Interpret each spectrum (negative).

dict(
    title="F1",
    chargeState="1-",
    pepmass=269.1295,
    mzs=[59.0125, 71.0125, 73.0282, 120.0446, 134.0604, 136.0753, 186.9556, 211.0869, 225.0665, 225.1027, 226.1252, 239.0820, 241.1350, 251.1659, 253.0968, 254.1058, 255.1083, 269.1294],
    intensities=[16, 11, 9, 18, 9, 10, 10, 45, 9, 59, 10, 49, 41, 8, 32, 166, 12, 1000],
    ion=["", "", "", "C7H6NO-", "C8H8NO-", "", "", "C13H11N2O-", "C13H9N2O2-", "C14H13N2O-", "", "C14H11N2O2-", "C15H17N2O-", "", "", "C15H14N2O2-•", "", "C16H17N2O2- precursor"]
)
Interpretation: Ion C16H17N2O2-, likely [M-H]- of C16H18N2O2; structure open. Confidence 0.97. CE 27.5.

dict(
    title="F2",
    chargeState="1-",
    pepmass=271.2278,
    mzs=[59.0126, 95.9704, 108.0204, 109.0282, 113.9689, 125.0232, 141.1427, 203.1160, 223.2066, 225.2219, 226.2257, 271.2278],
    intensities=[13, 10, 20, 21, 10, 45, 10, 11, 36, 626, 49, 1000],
    ion=["", "", "", "", "", "", "", "", "C15H27O-", "C15H29O-", "", "C16H31O3- precursor"]
)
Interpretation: Composition C16H31O3-; not identified further. Class: Fatty Acyls. Confidence 1.00. CE 27.5.

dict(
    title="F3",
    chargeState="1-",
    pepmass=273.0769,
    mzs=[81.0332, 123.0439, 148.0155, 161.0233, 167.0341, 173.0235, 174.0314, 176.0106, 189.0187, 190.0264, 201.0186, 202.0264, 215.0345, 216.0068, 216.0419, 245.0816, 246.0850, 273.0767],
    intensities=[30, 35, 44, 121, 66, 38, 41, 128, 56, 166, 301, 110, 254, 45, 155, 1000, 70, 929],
    ion=["", "", "", "", "C8H7O4-", "", "", "", "", "C10H6O4-•", "", "C11H6O4-•", "C12H7O4-", "", "", "C14H13O4-", "", "C15H13O5- precursor"]
)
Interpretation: Ion C15H13O5-, likely [M-H]- of C15H14O5; structure open. Confidence 0.99. CE 27.5.

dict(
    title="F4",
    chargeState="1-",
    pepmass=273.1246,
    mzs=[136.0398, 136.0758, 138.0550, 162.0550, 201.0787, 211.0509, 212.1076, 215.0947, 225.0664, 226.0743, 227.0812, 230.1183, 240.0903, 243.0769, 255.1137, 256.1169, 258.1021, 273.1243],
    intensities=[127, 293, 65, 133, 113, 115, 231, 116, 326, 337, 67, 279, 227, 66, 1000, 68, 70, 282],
    ion=["C7H6NO2-", "", "", "", "C12H11NO2-•", "C12H7N2O2-", "C14H14NO-", "C13H13NO2-•", "C13H9N2O2-", "C13H10N2O2-•", "", "C14H16NO2-", "C14H12N2O2-•", "C13H11N2O3-", "C15H15N2O2-", "", "", "C15H17N2O3- precursor"]
)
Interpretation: Ion C15H17N2O3-, likely [M-H]- of C15H18N2O3; structure open. Confidence 0.98. CE 27.5.

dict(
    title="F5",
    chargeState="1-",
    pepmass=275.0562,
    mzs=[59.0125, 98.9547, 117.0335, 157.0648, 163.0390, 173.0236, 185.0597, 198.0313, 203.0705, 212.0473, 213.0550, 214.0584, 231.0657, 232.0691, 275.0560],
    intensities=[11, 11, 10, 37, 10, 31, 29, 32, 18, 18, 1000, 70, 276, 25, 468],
    ion=["", "", "", "", "", "", "", "", "", "", "C13H9O3-", "", "C13H11O4-", "", "C14H11O6- precursor"]
)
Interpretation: Composition C14H11O6-; not identified further. Confidence 0.98. CE 27.5.

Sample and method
Organism listed for the study: Cyperus rotundus
Mass spectrometer: Q Exactive
Study: Reference metabolome of Cyperus rotundus, several tissues, redundant spectra removed
